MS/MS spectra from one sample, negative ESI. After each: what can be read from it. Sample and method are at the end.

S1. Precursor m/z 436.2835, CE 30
78.9578  34, 140.0108  24 = C2H7NO4P-
152.9943  2, 196.0374  43 = C5H11NO5P-
220.2232  2, 220.2432  2
236.1697  2, 239.2380  25 = C16H31O-
375.2308  4 = C19H36O5P- (loss of C2H7NO), 436.2832  100 = C21H43NO6P- (precursor)
Which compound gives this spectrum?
The ion is C21H43NO6P-. RT = 95 s

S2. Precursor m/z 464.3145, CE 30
78.9577  32, 113.9385  1
140.0107  23, 196.0375  34 = C5H11NO5P-
267.2694  23 = C18H35O-, 403.2609  5 = C21H40O5P- (loss of C2H7NO)
464.3151  100 = C23H47NO6P- (precursor)
Which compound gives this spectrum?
The ion is C23H47NO6P-. RT = 142 s

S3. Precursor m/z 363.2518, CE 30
116.9714  3, 281.2486  100 = C18H33O2- (loss of C2HF3)
363.2519  24 = C20H34F3O2- (precursor)
Best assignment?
Best formula C20H35F3O2 as [M-H]-; not identified further. RT = 148 s

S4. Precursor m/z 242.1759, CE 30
115.1390  2, 142.8648  2
181.1594  15 = C12H21O- (loss of CH3NO2), 213.8877  10
213.9133  6, 224.1661  3 = C13H22NO2- (loss of H2O)
225.1494  33 = C13H21O3- (loss of NH3), 226.0261  12
242.1762  100 = C13H24NO3- (precursor)
Identity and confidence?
Likely formula C13H25NO3 ([M-H]-, ion C13H24NO3-). RT = 168 s.
Candidates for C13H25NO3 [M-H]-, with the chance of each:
  0.16 13-amino-13-oxotridecanoic acid, NC(=O)CCCCCCCCCCCC(=O)O (in silico)
  0.84 something else

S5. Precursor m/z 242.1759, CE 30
82.0756  1, 151.1028  1
167.1490  1, 181.1590  17 = C12H21O- (loss of CH3NO2)
198.1868  1, 213.9810  4
214.0057  2, 224.1651  3 = C13H22NO2- (loss of H2O)
225.1492  29 = C13H21O3- (loss of NH3), 242.1759  100 = C13H24NO3- (precursor)
What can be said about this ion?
Likely formula C13H25NO3 ([M-H]-, ion C13H24NO3-). Class: Fatty Acyls. RT = 174 s.
Candidates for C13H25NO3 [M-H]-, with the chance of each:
  0.17 13-amino-13-oxotridecanoic acid, NC(=O)CCCCCCCCCCCC(=O)O (in silico)
  0.83 something else

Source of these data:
Organism or sample type: Homo sapiens
Instrument: Thermo Q Exactive HF hybrid Orbitrap
Method: reversed phase C18, negative mode
Material: iPSC-derived cardiomyocytes
Mass range: lowmz
Genotype: HADHA mutant
Treatment: fatty acid supplementation
Time: 6 days
Data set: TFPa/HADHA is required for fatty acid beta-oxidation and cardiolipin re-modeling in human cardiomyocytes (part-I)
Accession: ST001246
